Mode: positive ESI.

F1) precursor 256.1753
> 86.9018: 0.02
> 88.0753: 0.11 [C4H10NO+]
> 89.0595: 1.00 [C4H9O2+]
> 89.0995: 0.03
> 89.1142: 0.03
> 93.9739: 0.11
> 101.9378: 0.10
> 115.8881: 0.02
> 123.0125: 0.09
> 123.1171: 0.11 [C9H15+]
> 123.1654: 0.01
> 125.1271: 0.04
> 126.0977: 0.11
> 133.0856: 0.11 [C6H13O3+]
> 151.0512: 0.01
> 177.1103: 0.07
> 220.8795: 0.02
> 239.1425: 0.08
What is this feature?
Composition C10H26NO6+; not identified further. Confidence 0.92. Eluted at 8.5 min.
Possible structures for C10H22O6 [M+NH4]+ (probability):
pentaethylene glycol, OCCOCCOCCOCCOCCO, p=0.30
none of these, p=0.70

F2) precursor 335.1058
> 91.0541: 0.10
> 100.0388: 0.09 [C4H6NO2+]
> 114.0365: 0.05
> 126.0370: 0.04
> 128.0526: 0.20 [C6H10NS+]
> 129.0559: 0.02
> 146.0621: 0.02
> 146.0748: 0.02
> 159.0911: 0.06 [C10H11N2+]
> 160.0428: 0.11 [C6H10NO2S+]
> 160.0945: 0.02
> 174.0593: 0.04 [C7H12NO2S+]
> 176.0704: 0.14 [C10H10NO2+]
> 191.0636: 0.02
> 243.0931: 0.05
> 289.1001: 0.24 [C15H17N2O2S+ (loss of CH2O2)]
> 290.1009: 0.06
> 335.1049: 1.00 [precursor]
Annotation?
Formula C16H18N2O4S, ion [M+H]+. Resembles Penicillin G (CC1(C)SC2C(NC(=O)Cc3ccccc3)C(=O)N2C1C(=O)O) but not peak for peak; possibly an isomer. (Organic acids and derivatives > Carboxylic acids and derivatives). Eluted at 10.5 min.

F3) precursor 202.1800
> 62.0602: 1.00 [C2H8NO+]
> 70.0652: 0.34 [C4H8N+]
> 72.0440: 0.46 [C3H6NO+]
> 85.0642: 0.74 [C5H9O+]
> 85.0886: 0.05
> 86.0962: 0.28 [C5H12N+]
> 91.0523: 0.32
> 91.0625: 0.14
> 100.9555: 0.12
> 102.0903: 0.37
> 102.9756: 0.07
> 110.8671: 0.06
> 112.1115: 0.79 [C7H14N+ (loss of C4H10O2)]
> 120.8903: 0.07
> 123.1140: 0.22
> 124.0306: 0.21
> 130.0635: 0.24
> 146.9330: 0.46
Best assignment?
Composition C11H24NO2+; not identified further. Confidence 0.96. Eluted at 10.8 min.
Possible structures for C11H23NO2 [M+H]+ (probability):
4-Hydroxy-1-(2-hydroxyethyl)-2,2,6,6-tetramethylpiperidine, CC1(C)CC(O)CC(C)(C)N1CCO, p=0.11
none of these, p=0.89

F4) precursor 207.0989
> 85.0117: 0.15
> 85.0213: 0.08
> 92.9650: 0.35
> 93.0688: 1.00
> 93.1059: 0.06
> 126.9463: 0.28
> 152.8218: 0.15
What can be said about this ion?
No annotation. Eluted at 11.0 min.

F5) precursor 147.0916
> 64.9258: 0.01
> 64.9753: 0.04
> 65.0386: 0.09 [C5H5+ (loss of C4H6N2)]
> 77.0387: 0.19 [C6H5+ (loss of C3H6N2)]
> 77.0836: 0.01
> 79.0540: 0.29 [C6H7+ (loss of C3H4N2)]
> 81.0688: 0.03
> 96.0456: 0.18
> 96.0938: 0.01
> 105.9528: 0.11
> 106.0521: 0.01
> 115.8642: 0.03
> 118.0649: 0.07 [C8H8N+ (loss of CH3N)]
> 147.0908: 1.00 [precursor]
Best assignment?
C9H11N2+; most likely C9H10N2 as [M+H]+. No structure assigned. Confidence 0.91. Eluted at 11.6 min.

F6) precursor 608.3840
> 60.0436: 0.14
> 70.0644: 0.07
> 87.0435: 0.23 [C4H7O2+]
> 89.0594: 0.45 [C4H9O2+]
> 102.0561: 0.11
> 120.0790: 0.06
> 131.0692: 0.17
> 133.0862: 1.00 [C6H13O3+]
> 177.1105: 0.17
> 183.1099: 0.09
> 265.1652: 0.18 [C12H25O6+]
> 395.1839: 0.10
> 397.8273: 0.07
> 503.3022: 0.07
> 516.7518: 0.06
> 552.7631: 0.08
> 591.3523: 0.12
> 592.3630: 0.11
Identity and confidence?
HO-PEG13-OH, OCCOCCOCCOCCOCCOCCOCCOCCOCCOCCOCCOCCOCCO; C26H54O14, [M+NH4]+. No standard was run. Likely class: Organooxygen compounds. Confidence 1.00. Eluted at 11.9 min.
Possible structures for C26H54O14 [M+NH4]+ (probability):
HO-PEG13-OH, OCCOCCOCCOCCOCCOCCOCCOCCOCCOCCOCCOCCOCCO, p=1.00
none of these, p=0.00

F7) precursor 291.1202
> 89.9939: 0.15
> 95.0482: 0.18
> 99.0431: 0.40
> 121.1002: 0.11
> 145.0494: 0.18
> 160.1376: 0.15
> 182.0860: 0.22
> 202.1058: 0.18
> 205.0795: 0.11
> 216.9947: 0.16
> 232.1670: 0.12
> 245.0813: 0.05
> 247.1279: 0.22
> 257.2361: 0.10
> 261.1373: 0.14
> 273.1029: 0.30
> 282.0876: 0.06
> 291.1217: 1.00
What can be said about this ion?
No annotation. Eluted at 12.0 min.

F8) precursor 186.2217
> 72.0816: 0.01
> 74.0968: 0.31 [C4H12N+]
> 79.0535: 0.02
> 81.0686: 0.02
> 85.0636: 0.01
> 86.0969: 0.06 [C5H12N+]
> 88.0745: 0.01
> 102.9514: 0.01
> 128.1425: 0.02
> 130.1592: 0.57 [C8H20N+ (loss of C4H8)]
> 131.1611: 0.04
> 135.0550: 0.01
> 137.0261: 0.01
> 146.0571: 0.02
> 186.2214: 1.00 [precursor]
Best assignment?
Composition C12H28N+; not identified further. Likely class: Organonitrogen compounds. Confidence 0.99. Eluted at 12.5 min.

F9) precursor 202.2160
> 71.0497: 0.06 [C4H7O+]
> 72.0801: 0.05 [C4H10N+]
> 86.0959: 0.14 [C5H12N+]
> 90.0914: 0.06 [C4H12NO+]
> 96.9592: 0.04
> 100.1122: 0.45 [C6H14N+]
> 101.1086: 0.07
> 102.0915: 0.04
> 125.0957: 0.02
> 128.1459: 0.05
> 142.1591: 1.00 [C9H20N+ (loss of C3H8O)]
> 143.1633: 0.13
> 144.1619: 0.02
> 161.1202: 0.03
> 162.9745: 0.05
> 173.0766: 0.03
> 184.2050: 0.07 [C12H26N+ (loss of H2O)]
> 202.2169: 0.13 [precursor]
Annotation?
C12H28NO+; most likely C12H27NO as [M+H]+. No structure assigned. Likely class: Organonitrogen compounds. Confidence 0.93. Eluted at 12.7 min.
Possible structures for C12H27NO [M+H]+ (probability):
4-(dibutylamino)butan-2-ol, CCCCN(CCCC)CCC(C)O (in silico), p=0.11
none of these, p=0.89

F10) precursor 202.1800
> 62.0598: 0.97 [C2H8NO+]
> 62.0815: 0.07
> 73.0836: 0.09
> 86.0666: 0.24
> 88.0732: 0.05
> 89.0227: 0.03
> 100.1119: 0.44 [C6H14N+]
> 101.1159: 0.15
> 102.0909: 0.47 [C5H12NO+]
> 102.1301: 0.02
> 103.0951: 0.12
> 128.9431: 0.17
> 142.1585: 1.00 [C9H20N+ (loss of C2H4O2)]
> 142.8970: 0.06
> 143.0939: 0.03
> 146.1511: 0.10
> 160.8491: 0.04
> 202.1817: 0.14 [precursor]
Which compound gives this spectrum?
Composition C11H24NO2+; not identified further. Confidence 0.96. Eluted at 13.2 min.
Possible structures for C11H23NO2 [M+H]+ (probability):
4-Hydroxy-1-(2-hydroxyethyl)-2,2,6,6-tetramethylpiperidine, CC1(C)CC(O)CC(C)(C)N1CCO, p=0.17
none of these, p=0.83

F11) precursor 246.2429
> 71.0851: 0.13 [C5H11+]
> 79.0549: 0.03 [C6H7+]
> 88.0762: 0.29
> 88.1219: 0.01
> 102.0913: 0.15
> 102.1336: 0.01
> 106.0863: 0.22
> 106.1275: 0.01
> 121.9793: 0.04
> 169.1195: 0.05
> 169.9504: 0.03
> 174.0067: 0.01
> 201.2078: 0.02
> 213.0900: 0.13
> 213.1729: 0.01
> 228.2321: 0.12 [C14H30NO+ (loss of H2O)]
> 246.2417: 1.00 [precursor]
Best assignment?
Composition C14H32NO2+; not identified further. Confidence 1.00. Eluted at 14.8 min.

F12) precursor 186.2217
> 74.0957: 0.73 [C4H12N+]
> 75.0781: 0.08
> 84.9599: 0.21
> 86.0962: 0.12 [C5H12N+]
> 101.9630: 0.77
> 109.1001: 0.21
> 123.9689: 0.59
> 124.0242: 0.03
> 130.1595: 1.00 [C8H20N+ (loss of C4H8)]
> 166.7955: 0.07
> 186.2228: 0.16 [precursor]
Which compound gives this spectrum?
Composition C12H28N+; not identified further. Likely class: Organonitrogen compounds. Confidence 1.00. Eluted at 15.0 min.

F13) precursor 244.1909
> 67.0530: 0.36
> 69.0699: 0.33 [C5H9+]
> 71.0500: 0.17 [C4H7O+]
> 71.0858: 0.26 [C5H11+]
> 83.0854: 1.00 [C6H11+]
> 85.1002: 0.25 [C6H13+]
> 86.0587: 0.26
> 93.0694: 0.49 [C7H9+]
> 95.0857: 0.34 [C7H11+]
> 97.1022: 0.42
> 107.0855: 0.62 [C8H11+]
> 115.0950: 0.18
> 121.1017: 0.41 [C9H13+]
> 124.1127: 0.20 [C8H14N+]
> 163.1473: 0.28 [C12H19+ (loss of CH7NO3)]
> 173.1304: 0.18
> 180.1759: 0.74
> 181.1759: 0.16
Which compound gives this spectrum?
Composition C13H26NO3+; not identified further. Confidence 0.99. Eluted at 15.5 min.

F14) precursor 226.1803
> 69.0694: 0.41 [C5H9+]
> 71.0853: 0.36 [C5H11+]
> 79.0547: 0.40 [C6H7+]
> 81.0698: 1.00 [C6H9+]
> 83.0859: 0.46 [C6H11+]
> 84.0804: 0.27
> 86.0595: 0.92
> 90.9776: 0.65
> 94.0730: 0.25
> 95.0858: 1.00 [C7H11+]
> 96.0808: 0.27
> 97.1016: 0.81 [C7H13+]
> 98.0943: 0.24
> 98.1034: 0.23
> 100.0743: 0.27
> 114.1266: 0.36
> 121.1008: 0.53 [C9H13+]
> 140.1403: 0.25
What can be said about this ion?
Composition C13H24NO2+; not identified further. Confidence 0.90. Eluted at 15.5 min.

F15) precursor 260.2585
> 62.0598: 0.54 [C2H8NO+]
> 69.0700: 0.21 [C5H9+]
> 70.0742: 0.21
> 71.0847: 0.18 [C5H11+]
> 73.0528: 0.24
> 74.0607: 0.26 [C3H8NO+]
> 83.0852: 1.00 [C6H11+]
> 91.0538: 0.19
> 97.1010: 0.61 [C7H13+]
> 98.0947: 0.46
> 103.0944: 0.45
> 146.0782: 0.17
> 186.8980: 0.12
> 199.1903: 0.23
> 200.1999: 0.34 [C12H26NO+ (loss of C3H8O)]
> 202.1423: 0.13
> 207.1336: 0.13
> 242.2514: 0.14
Best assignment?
Composition C15H34NO2+; not identified further. Confidence 0.94. Eluted at 15.7 min.

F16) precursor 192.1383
> 73.0124: 0.35
> 73.0503: 0.03
> 73.0687: 0.01
> 91.0545: 0.18 [C7H7+]
> 102.0908: 0.10 [C5H12NO+ (loss of C7H6)]
> 107.9595: 0.05
> 119.0486: 1.00 [C8H7O+ (loss of C4H11N)]
> 119.0953: 0.03
> 120.0516: 0.14
> 120.0807: 0.02
> 122.9675: 0.08
> 123.0981: 0.11
> 136.9276: 0.02
> 144.1613: 0.06
> 149.0414: 0.24
> 151.0725: 0.16
> 192.1383: 0.35 [precursor]
Which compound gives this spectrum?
Composition C12H18NO+; not identified further. Confidence 0.98. Eluted at 15.7 min.

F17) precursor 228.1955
> 61.0832: 0.12
> 67.0541: 1.00 [C5H7+]
> 69.0672: 0.26
> 81.0697: 0.75 [C6H9+]
> 82.0732: 0.10
> 83.0853: 0.29 [C6H11+]
> 84.0872: 0.20
> 85.0644: 0.11 [C5H9O+]
> 95.0852: 0.75 [C7H11+]
> 96.0891: 0.16
> 109.1040: 0.33
> 116.0801: 0.14
> 125.0922: 0.11
> 138.9862: 0.09
> 151.1100: 0.10
> 170.9150: 0.09
> 176.1467: 0.10
> 186.9733: 0.09
What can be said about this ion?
Composition C13H26NO2+; not identified further. Confidence 0.99. Eluted at 15.9 min.

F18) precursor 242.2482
> 62.0603: 1.00 [C2H8NO+]
> 62.0928: 0.04
> 63.0626: 0.01
> 69.0695: 0.03
> 71.0856: 0.60 [C5H11+]
> 72.0874: 0.02
> 81.0696: 0.01
> 85.1010: 0.16 [C6H13+]
> 86.1043: 0.02
> 90.9758: 0.01
> 99.1164: 0.01
> 224.2374: 0.02
> 226.2528: 0.02
Identity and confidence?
Composition C15H32NO+; not identified further. Confidence 0.98. Eluted at 17.0 min.
Possible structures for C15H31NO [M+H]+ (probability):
2-(tridec-1-enylamino)ethanol, CCCCCCCCCCCC=CNCCO, p=0.13
none of these, p=0.87

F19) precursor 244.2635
> 62.0604: 0.75 [C2H8NO+]
> 62.0928: 0.03
> 63.0623: 0.02
> 64.0639: 0.03
> 69.0696: 0.06 [C5H9+]
> 71.0854: 0.40 [C5H11+]
> 72.0887: 0.02
> 85.1015: 0.18 [C6H13+]
> 197.8678: 0.01
> 226.2520: 0.20 [C15H32N+ (loss of H2O)]
> 227.2635: 0.03
> 228.2562: 0.02
> 229.2615: 0.01
> 244.2631: 1.00 [precursor]
Annotation?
C15H34NO+; most likely C15H33NO as [M+H]+. No structure assigned. Confidence 0.91. Eluted at 17.2 min.
Possible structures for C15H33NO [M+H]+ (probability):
2-(tridecan-2-ylamino)ethanol, CCCCCCCCCCCC(C)NCCO, p=0.14
none of these, p=0.86

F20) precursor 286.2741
> 60.0444: 0.03
> 62.0592: 0.03
> 70.0653: 0.45
> 71.0856: 0.22 [C5H11+]
> 85.1003: 0.08 [C6H13+]
> 86.1057: 0.02
> 88.0758: 1.00
> 88.1155: 0.03
> 89.0783: 0.04
> 90.9767: 0.06
> 102.0913: 0.27
> 106.0864: 0.61
> 226.2169: 0.03
> 226.2525: 0.04
> 244.2632: 0.03
> 268.2651: 0.07
> 270.2787: 0.36
> 271.2829: 0.12
Identity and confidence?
Composition C17H36NO2+; not identified further. Confidence 1.00. Eluted at 17.3 min.

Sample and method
Sample origin: Homo sapiens
Mass spectrometer: 6540 Q-TOF LC/MS
Preparation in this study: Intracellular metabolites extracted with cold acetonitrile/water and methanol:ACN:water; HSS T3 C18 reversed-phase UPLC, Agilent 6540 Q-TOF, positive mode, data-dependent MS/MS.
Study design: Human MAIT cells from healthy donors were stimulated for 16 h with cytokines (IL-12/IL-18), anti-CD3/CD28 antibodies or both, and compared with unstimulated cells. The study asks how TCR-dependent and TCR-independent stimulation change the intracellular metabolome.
This injection: time: 16 h; material: MAIT cells (CD161+ TCR Va7.2+), intracellular extract; treatment: IL-12/IL-18 cytokines
Data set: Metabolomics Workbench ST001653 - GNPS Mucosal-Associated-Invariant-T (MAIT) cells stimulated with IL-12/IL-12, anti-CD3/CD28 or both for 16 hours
